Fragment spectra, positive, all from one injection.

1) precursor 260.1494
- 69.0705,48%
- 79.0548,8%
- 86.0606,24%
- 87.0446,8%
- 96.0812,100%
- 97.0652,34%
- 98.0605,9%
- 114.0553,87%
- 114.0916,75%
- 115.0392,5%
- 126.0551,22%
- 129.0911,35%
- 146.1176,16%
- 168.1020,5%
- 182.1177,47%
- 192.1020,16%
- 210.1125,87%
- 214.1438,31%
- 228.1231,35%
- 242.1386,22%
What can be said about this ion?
Likely formula C12H21NO5 ([M+H]+, ion C12H22NO5+). Likely class: Fatty Acyls. (p = 1.00). Retention time: 3.8 min.
Assigned peaks: 69.0705 C5H9+; 79.0548 C6H7+; 86.0606 C4H8NO+; 87.0446 C4H7O2+; 96.0812 C6H10N+; 97.0652 C6H9O+; 98.0605 C5H8NO+; 114.0553 C5H8NO2+; 114.0916 C6H12NO+; 115.0392 C5H7O3+; 126.0551 C6H8NO2+; 129.0911 C7H13O2+; 146.1176 C7H16NO2+; 168.1020 C9H14NO2+ (loss of C3H8O3); 182.1177 C10H16NO2+ (loss of C2H6O3); 192.1020 C11H14NO2+ (loss of CH8O3); 210.1125 C11H16NO3+ (loss of CH6O2); 214.1438 C11H20NO3+ (loss of CH2O2); 228.1231 C11H18NO4+ (loss of CH4O); 242.1386 C12H20NO4+ (loss of H2O)
Possible structures for C12H21NO5 [M+H]+ (probability): COC(=O)CCCCCNC(=O)CCCC(=O)O (in silico), p=15%; 6-(5-carboxypentylamino)-6-oxohexanoic acid, O=C(O)CCCCCNC(=O)CCCCC(=O)O, p=5%; none of these, p=80%

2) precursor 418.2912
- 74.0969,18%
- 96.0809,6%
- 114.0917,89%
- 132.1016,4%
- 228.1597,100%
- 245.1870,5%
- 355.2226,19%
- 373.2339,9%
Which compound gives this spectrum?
Ion formula C20H40N3O6+; adduct and structure open. This ion alone may not settle the call. (p = 0.93). Retention time: 3.8 min.
Assigned peaks: 74.0969 C4H12N+; 96.0809 C6H10N+; 114.0917 C6H12NO+; 132.1016 C6H14NO2+; 228.1597 C12H22NO3+; 245.1870 C12H25N2O3+; 373.2339 C18H33N2O6+ (loss of C2H7N)

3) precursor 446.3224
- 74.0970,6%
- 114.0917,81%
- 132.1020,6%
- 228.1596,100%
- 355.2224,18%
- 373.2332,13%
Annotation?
Likely formula C22H40N2O6 ([M+NH4]+, ion C22H44N3O6+). Likely class: Fatty Acyls. (p = 0.95). Retention time: 3.8 min.
Assigned peaks: 74.0970 C4H12N+; 114.0917 C6H12NO+; 132.1020 C6H14NO2+; 228.1596 C12H22NO3+
Possible structures for C22H40N2O6 [M+NH4]+ (probability): CC(C)(C)OC(=O)CCCCC(=O)NCCCCCC(=O)NCCCCCC(=O)O (in silico), p=14%; none of these, p=86%

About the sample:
Source given for the study: environmental samples
MS platform: Q Exactive HF
Preparation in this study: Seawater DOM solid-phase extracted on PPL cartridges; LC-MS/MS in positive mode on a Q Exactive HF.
Extract: PPL solid-phase extraction
Method: LC-MS/MS positive mode, Q Exactive HF
Setting: ocean cast 12
Material: seawater dissolved organic matter
Project: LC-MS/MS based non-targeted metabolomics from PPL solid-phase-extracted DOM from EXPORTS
Tags: DOM, LC-MS/MS
